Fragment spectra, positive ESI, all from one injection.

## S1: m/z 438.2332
99.0808;100 = C6H11O+
173.1534;80 = C10H21O2+
129.1275;29 = C8H17O+
71.0860;22 = C5H11+
240.2399;17
127.0391;14 = C6H7O3+
85.0289;13 = C4H5O2+
155.0854;12 = C12H11+
123.1169;9 = C9H15+
97.0285;8 = C5H5O2+
109.1012;7 = C8H13+
83.9058;6
81.0701;6 = C6H9+
110.1051;6
59.0249;5
Call: C19H36NO10+; most likely C19H32O10 as [M+NH4]+. No structure assigned. Estimated probability 0.95. Eluted at 5.8 min.

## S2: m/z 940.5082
85.0288;100 = C4H5O2+
129.0546;71 = C6H9O3+
271.2416;43 = C20H31+
71.0497;39 = C4H7O+
147.0650;31 = C6H11O4+
109.1014;25 = C8H13+
239.0909;25 = C12H15O5+
111.0442;24 = C6H7O2+
293.1227;23 = C12H21O8+
215.1792;22 = C16H23+
95.0859;21 = C7H11+
149.1323;20 = C11H17+
121.1012;20 = C9H13+
81.0704;18 = C6H9+
161.1323;17 = C12H17+
163.1479;17 = C12H19+
107.0858;16 = C8H11+
119.0856;16 = C9H11+
275.1122;16 = C12H19O7+
83.0496;16 = C5H7O+
135.1167;14 = C10H15+
201.1637;13 = C15H21+
175.1479;13 = C13H19+
147.1166;12 = C11H15+
153.0545;12 = C8H9O3+
123.1169;12 = C9H15+
159.1167;12 = C12H15+
177.1635;12 = C13H21+
257.1015;11 = C12H17O6+
127.0390;10 = C6H7O3+
133.1011;9 = C10H13+
189.1635;9 = C14H21+
93.0702;9 = C7H9+
163.0599;8 = C6H11O5+
105.0701;8 = C8H9+
173.1324;7 = C13H17+
Call: [M+NH4]+ of C44H74O20: Hexsose-deoxyHexose + Hexsose-deoxyHexose + C20H32, C=CC(C)(CCC=C(C)CCC=C(C)CCC=C(C)COC1OC(COC2OC(C)C(O)C(O)C2O)C(O)C(O)C1O)OC1OC(CO)C(OC2OC(C)C(O)C(O)C2O)C(O)C1O, or an isomer much like it. Class: Prenol lipids. Estimated probability 0.96. Eluted at 5.8 min.

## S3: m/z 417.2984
417.2994;100 = C26H41O4+ precursor
85.0289;53 = C4H5O2+
269.2260;42 = C20H29+
109.1014;40 = C8H13+
71.0497;36 = C4H7O+
399.2886;35 = C26H39O3+ loss of H2O
129.0546;30 = C6H9O3+
257.2261;30 = C19H29+
95.0858;29 = C7H11+
149.1324;28 = C11H17+
121.1012;26 = C9H13+
119.0855;22 = C9H11+
271.2416;21 = C20H31+
161.1321;21 = C12H17+
159.1166;21 = C12H15+
81.0704;21 = C6H9+
201.1635;20 = C15H21+
147.1166;20 = C11H15+
107.0857;19 = C8H11+
135.1167;19 = C10H15+
381.2780;19 = C26H37O2+ loss of 2 H2O
283.2413;17 = C21H31+
173.1325;17 = C13H17+
145.1010;16 = C11H13+
175.1480;16 = C13H19+
213.1634;15 = C16H21+
123.1169;14 = C9H15+
187.1476;14 = C14H19+
215.1794;13 = C16H23+
133.1009;12 = C10H13+
255.2104;12 = C19H27+
281.2254;12 = C21H29+
163.1480;12 = C12H19+
93.0703;12 = C7H9+
199.1478;11 = C15H19+
105.0699;10 = C8H9+
Call: The ion is C26H41O4+. Estimated probability 0.99. Eluted at 5.8 min.

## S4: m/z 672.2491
235.1326;100 = C14H19O3+
217.1221;72 = C14H17O2+
189.1272;20 = C13H17O+
253.1434;20 = C14H21O4+
379.1739;16 = C20H27O7+
361.1643;16 = C20H25O6+
121.0646;15 = C8H9O+
135.0805;15 = C9H11O+
207.1378;13 = C13H19O2+
343.1532;12 = C20H23O5+
175.1116;12 = C12H15O+
93.0701;10 = C7H9+
447.1660;9 = C23H27O9+
127.0393;9 = C6H7O3+
259.1338;9 = C16H19O3+
107.0859;9 = C8H11+
483.1870;8 = C23H31O11+
199.1124;8 = C14H15O+
173.0966;7 = C12H13O+
99.0447;7 = C5H7O2+
325.1448;6
171.1175;6 = C13H15+
283.1339;6
157.1014;5 = C12H13+
193.1228;5 = C12H17O2+
465.1739;5
153.0912;4 = C9H13O2+
133.1011;4 = C10H13+
191.1067;4
277.1442;4
147.1173;4
241.1225;4
145.1013;3
213.1288;3
297.1339;3
139.0756;3
Call: C30H42NO16+; most likely C30H38O16 as [M+NH4]+. No structure assigned. Estimated probability 0.75. Eluted at 5.7 min.

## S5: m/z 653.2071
215.1064;100 = C14H15O2+
173.0959;77 = C12H13O+
233.1169;61 = C14H17O3+
187.1116;47 = C13H15O+
205.1224;23 = C13H17O2+
121.0649;23 = C8H9O+
133.0649;20 = C9H9O+
145.1010;16 = C11H13+
197.0958;13 = C14H13O+
105.0701;11 = C8H9+
143.0701;9 = C7H11O3+
125.0597;7 = C7H9O2+
159.1164;6 = C12H15+
97.0651;6 = C6H9O+
215.1277;5 = C11H19O4+
191.1067;3
99.0447;3
159.0805;3
93.0706;3
337.1282;3
Call: Best formula C30H36O16 as [M+H]+; not identified further. Eluted at 5.6 min.

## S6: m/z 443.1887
443.1880;100 = C19H32NaO10+ precursor
399.1984;65 = C18H32NaO8+ loss of CO2
357.1877;10 = C16H30NaO7+ loss of C3H2O3
195.1354;2
337.7927;2
Call: C19H32NaO10+; most likely C19H32O10 as [M+Na]+. No structure assigned. Estimated probability 0.99. Eluted at 5.8 min.

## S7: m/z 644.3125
129.1274;100 = C8H17O+
111.1169;63 = C8H15+
105.0185;38 = C3H5O4+
127.0389;37 = C6H7O3+
217.1800;29 = C12H25O3+
89.0601;28 = C4H9O2+
199.1692;26 = C12H23O2+
145.0498;22 = C6H9O4+
283.1081;16
231.0499;16 = C9H11O7+
284.1105;15
85.0289;14 = C4H5O2+
97.0286;9 = C5H5O2+
69.0704;9 = C5H9+
87.0082;7 = C3H3O3+
109.0284;7 = C6H5O2+
337.7735;7
405.7250;6
190.8379;6
359.1706;5 = C17H27O8+
259.0040;5
562.0947;5
82.8706;5
69.0341;4
51.0010;3
Call: C27H50NO16+; most likely C27H46O16 as [M+NH4]+. No structure assigned. Estimated probability 0.98. Eluted at 5.7 min.

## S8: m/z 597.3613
85.0289;100 = C4H5O2+
271.2417;51 = C20H31+
71.0497;49 = C4H7O+
129.0546;45 = C6H9O3+
109.1014;31 = C8H13+
121.1012;25 = C9H13+
95.0858;22 = C7H11+
161.1323;21 = C12H17+
81.0704;21 = C6H9+
149.1324;20 = C11H17+
119.0856;19 = C9H11+
163.1479;19 = C12H19+
107.0857;18 = C8H11+
201.1634;18 = C15H21+
215.1789;18 = C16H23+
159.1167;17 = C12H15+
135.1166;16 = C10H15+
175.1479;15 = C13H19+
147.1166;15 = C11H15+
123.1169;13 = C9H15+
269.2259;13 = C20H29+
147.0651;13 = C6H11O4+
173.1326;13 = C13H17+
189.1636;13 = C14H21+
187.1481;12 = C14H19+
289.2527;10 = C20H33O+
417.2991;10 = C26H41O4+
133.1011;10 = C10H13+
145.1009;10 = C11H13+
93.0702;10 = C7H9+
203.1792;8 = C15H23+
177.1637;8 = C13H21+
105.0703;8 = C8H9+
231.2107;8 = C17H27+
111.0442;8 = C6H7O2+
213.1633;7 = C16H21+
Call: The ion is C32H53O10+. Class: Prenol lipids. Estimated probability 1.00. Eluted at 5.8 min.

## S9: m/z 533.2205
371.1670;100 = C16H28NaO8+
533.2192;88 = C22H38NaO13+ precursor
185.0427;13 = C6H10NaO5+
86.0971;9
203.0546;5 = C8H11O6+
278.7298;4
160.9740;4
Call: C22H38NaO13+; most likely C22H38O13 as [M+Na]+. No structure assigned. Estimated probability 0.95. Eluted at 5.7 min.
Possible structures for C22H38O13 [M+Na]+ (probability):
  CC(C)CC(=O)OC1C(CO)OC(OC2(CO)OC(CO)C(O)C2O)C(OC(=O)CC(C)C)C1O 5%
  CC(C)CC(=O)OC1C(CO)OC(OC2(CO)OC(CO)C(O)C2O)C(O)C1OC(=O)CC(C)C 4%
  CCC(C)C(=O)OC1C(O)C(OC2(CO)OC(CO)C(O)C2O)OC(CO)C1OC(=O)CC(C)C 3%
  something else 88%

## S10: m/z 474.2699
217.1584;100 = C15H21O+
199.1478;36 = C15H19+
189.1635;16 = C14H21+
157.1011;15 = C12H13+
119.0855;10 = C9H11+
161.0960;9 = C11H13O+
69.0705;8 = C5H9+
107.0858;8 = C8H11+
143.0854;7 = C11H11+
159.1171;6 = C12H15+
93.0703;5 = C7H9+
133.1009;5 = C10H13+
175.1481;4 = C13H19+
175.1118;4 = C12H15O+
111.0805;4 = C7H11O+
145.1011;4
95.0858;3
173.1323;3
Call: C23H40NO9+; most likely C23H36O9 as [M+NH4]+. No structure assigned. Class: Prenol lipids. Estimated probability 0.94. Eluted at 5.7 min.

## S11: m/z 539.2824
377.2294;100 = C20H34NaO5+
539.2830;55 = C26H44NaO10+ precursor
359.2192;12 = C20H32NaO4+
Call: The ion is C26H44NaO10+. Estimated probability 0.99. Eluted at 5.7 min.

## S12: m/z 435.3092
85.0288;100 = C4H5O2+
109.1013;73 = C8H13+
435.3097;63 = C26H43O5+ precursor
417.2990;63 = C26H41O4+ loss of H2O
71.0497;62 = C4H7O+
129.0546;54 = C6H9O3+
121.1012;52 = C9H13+
95.0858;51 = C7H11+
81.0703;50 = C6H9+
149.1323;48 = C11H17+
135.1167;44 = C10H15+
399.2889;42 = C26H39O3+ loss of 2 H2O
381.2780;38 = C26H37O2+ loss of 3 H2O
269.2259;38 = C20H29+
107.0857;37 = C8H11+
271.2415;37 = C20H31+
163.1479;36 = C12H19+
161.1322;35 = C12H17+
159.1165;35 = C12H15+
119.0856;35 = C9H11+
147.1167;34 = C11H15+
123.1168;30 = C9H15+
175.1478;29 = C13H19+
201.1637;29 = C15H21+
173.1322;25 = C13H17+
145.1012;25 = C11H13+
133.1012;23 = C10H13+
215.1786;23 = C16H23+
105.0701;22 = C8H9+
257.2261;21 = C19H29+
189.1634;21 = C14H21+
83.0497;20 = C5H7O+
93.0702;19 = C7H9+
283.2420;19 = C21H31+
213.1639;18 = C16H21+
185.1321;17 = C14H17+
Call: The ion is C26H43O5+. Estimated probability 0.98. Eluted at 5.8 min.

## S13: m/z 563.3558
85.0289;100 = C4H5O2+
71.0498;55 = C4H7O+
129.0547;39 = C6H9O3+
109.1014;18 = C8H13+
417.2998;16 = C26H41O4+
563.3571;14 = C32H51O8+ precursor
121.1014;12 = C9H13+
95.0859;11 = C7H11+
399.2896;11 = C26H39O3+
159.1166;11 = C12H15+
119.0856;11 = C9H11+
107.0857;10 = C8H11+
81.0704;10 = C6H9+
135.1168;10 = C10H15+
111.0442;9 = C6H7O2+
83.0496;9 = C5H7O+
149.1322;9 = C11H17+
381.2791;9 = C26H37O2+
57.0342;9 = C3H5O+
147.0651;8 = C6H11O4+
147.1170;8 = C11H15+
123.1169;8 = C9H15+
161.1321;7 = C12H17+
213.1637;7 = C16H21+
269.2266;7 = C20H29+
545.3455;7 = C32H49O7+ loss of H2O
99.0445;7 = C5H7O2+
173.1324;7 = C13H17+
163.1475;7 = C12H19+
257.2255;7 = C19H29+
201.1638;7 = C15H21+
215.1792;6 = C16H23+
145.1009;6 = C11H13+
187.1475;6 = C14H19+
527.3358;6 = C32H47O6+ loss of 2 H2O
75.0445;6 = C3H7O2+
Call: The ion is C32H51O8+. Estimated probability 0.97. Eluted at 5.8 min.

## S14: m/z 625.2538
488.1699;100 = C28H26NO7+
201.0543;59 = C12H9O3+
121.0648;57 = C8H9O+
323.0910;12 = C19H15O5+
364.1175;11 = C21H18NO5+
460.1749;10 = C27H26NO6+
297.1118;7 = C18H17O4+
325.1060;6 = C19H17O5+
368.1126;6 = C20H18NO6+
351.0859;4
265.0850;4
244.0598;3
462.1898;3
Call: C36H37N2O8+; most likely C36H36N2O8 as [M+H]+. No structure assigned. Estimated probability 0.99. Eluted at 5.9 min.
Possible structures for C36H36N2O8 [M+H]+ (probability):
  Cannabisin D, COc1cc(C2c3cc(O)c(OC)cc3C=C(C(=O)NCCc3ccc(O)cc3)C2C(=O)NCCc2ccc(O)cc2)ccc1O 10%
  Grossamide or its isomer, COc1cc(C2Oc3c(OC)cc(C=CC(=O)NCCc4ccc(O)cc4)cc3C2C(=O)NCCc2ccc(O)cc2)ccc1O 9%
  Heliotropamide, COc1cc(C=C2C(=O)N(CCc3ccc(O)cc3)C(c3ccc(O)c(OC)c3)C2C(=O)NCCc2ccc(O)cc2)ccc1O 5%
  COc1cc(C=C(C(=O)NCCc2ccc(O)cc2)C(=Cc2ccc(O)c(OC)c2)C(=O)NCCc2ccc(O)cc2)ccc1O 5%
  COc1cc(C2c3cc(O)c(OC)cc3C(=CC(=O)NCCc3ccc(O)cc3)C2C(=O)NCCc2ccc(O)cc2)ccc1O 5%
  something else 66%

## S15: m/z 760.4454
85.0289;100 = C4H5O2+
129.0546;69 = C6H9O3+
71.0497;46 = C4H7O+
147.0650;30 = C6H11O4+
111.0443;20 = C6H7O2+
239.0910;20 = C12H15O5+
109.1013;18 = C8H13+
271.2415;18 = C20H31+
95.0859;17 = C7H11+
81.0704;16 = C6H9+
83.0496;14 = C5H7O+
121.1013;13 = C9H13+
149.1324;13 = C11H17+
107.0857;12 = C8H11+
153.0543;11 = C8H9O3+
119.0856;11 = C9H11+
293.1230;11 = C12H21O8+
161.1323;10 = C12H17+
275.1121;10 = C12H19O7+
147.1166;9 = C11H15+
177.1635;9 = C13H21+
215.1793;9 = C16H23+
163.1480;8 = C12H19+
163.0598;8 = C6H11O5+
159.1167;8 = C12H15+
135.1167;8 = C10H15+
257.1015;7 = C12H17O6+
123.1169;7 = C9H15+
175.1479;7 = C13H19+
127.0389;7 = C6H7O3+
57.0342;7 = C3H5O+
93.0702;7 = C7H9+
133.1012;6 = C10H13+
201.0754;6 = C9H13O5+
105.0701;6 = C8H9+
201.1636;6 = C15H21+
Call: C38H66NO14+; most likely C38H62O14 as [M+NH4]+. No structure assigned. Class: Prenol lipids. Estimated probability 1.00. Eluted at 5.8 min.

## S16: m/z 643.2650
259.0965;100 = C15H15O4+
201.0545;97 = C12H9O3+
121.0649;86 = C8H9O+
462.1911;78 = C27H28NO6+
354.1328;58 = C20H20NO5+
325.1063;57 = C19H17O5+
460.1734;51 = C24H28O9+•
488.1689;46 = C28H26NO7+
377.2654;38
599.3383;37
177.0544;34 = C10H9O3+
323.0924;34 = C19H15O5+
328.1551;26 = C19H22NO4+
164.0712;22 = C9H10NO2+
272.1288;21 = C16H18NO3+
297.1137;18
364.1187;17 = C21H18NO5+
395.2770;16
175.0759;13 = C11H11O2+
557.3304;12
175.0399;12 = C10H7O3+
299.1283;12 = C18H19O4+
293.0817;11 = C18H13O4+
369.0956;11 = C20H17O7+
149.0605;9 = C9H9O2+
312.1242;8
137.0599;8 = C8H9O2+
133.0292;8 = C8H5O2+
191.0704;8 = C11H11O3+
338.1398;7 = C20H20NO4+
559.7643;6
151.0386;6 = C8H7O3+
86.0973;6 = C5H12N+
291.0648;6 = C18H11O4+
58.0311;5
Call: C36H39N2O9+; most likely C36H38N2O9 as [M+H]+. No structure assigned. Estimated probability 0.95. Eluted at 5.9 min.

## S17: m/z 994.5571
145.0493;100 = C6H9O4+
85.0288;52 = C4H5O2+
163.0599;47 = C6H11O5+
325.1119;40 = C12H21O10+
437.3400;28 = C30H45O2+
127.0389;23 = C6H7O3+
427.3577;19
455.3515;17 = C30H47O3+
409.3467;14
745.8499;12
271.0804;11
419.3296;10
97.0285;10 = C5H5O2+
221.1553;8
547.7029;7
337.8394;7
245.9288;7
Call: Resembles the [M+NH4]+ spectrum of Mogroside III-A1 (CC(CCC(OC1OC(COC2OC(CO)C(O)C(O)C2O)C(O)C(O)C1OC1OC(CO)C(O)C(O)C1O)C(C)(C)O)C1CCC2(C)C3CC=C4C(CCC(O)C4(C)C)C3(C)C(O)CC12C, m/z 980.5789); the precursor differs by +O -H2. That gives C48H80O20 ([M+NH4]+). Treat the relationship as a lead only. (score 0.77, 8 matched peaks). Eluted at 5.7 min.

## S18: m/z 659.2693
285.1230;100 = C16H17N2O3+
303.1335;71 = C16H19N2O4+
204.0657;26 = C11H10NO3+
383.1242;10 = C20H19N2O6+
325.1184;10 = C18H17N2O4+
166.0861;10 = C9H12NO2+
243.1118;9 = C14H15N2O2+
641.2612;7 = C35H37N4O8+ loss of H2O
301.1190;6 = C16H17N2O4+
357.1465;4
411.2628;4
138.0918;3
Call: C35H39N4O9+; most likely C35H38N4O9 as [M+H]+. No structure assigned. Class: Tetrapyrroles and derivatives. Estimated probability 0.92. Eluted at 5.9 min.
Possible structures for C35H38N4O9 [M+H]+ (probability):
  COC(=O)C1C(=O)c2c([nH]c(Cc3[nH]c(C=O)c(C)c3CCO)c2C)C1c1[nH]c(C=C2NC(=O)C(C3CO3)=C2C)c(C)c1CCC(=O)O (in silico) 20%
  something else 80%

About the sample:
Species named by the depositors: Viridiplantae
Mass spectrometer: Orbitrap Fusion
Setting: botanical garden, adult live plants
Title: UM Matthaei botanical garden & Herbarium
Tags: Plant peptides
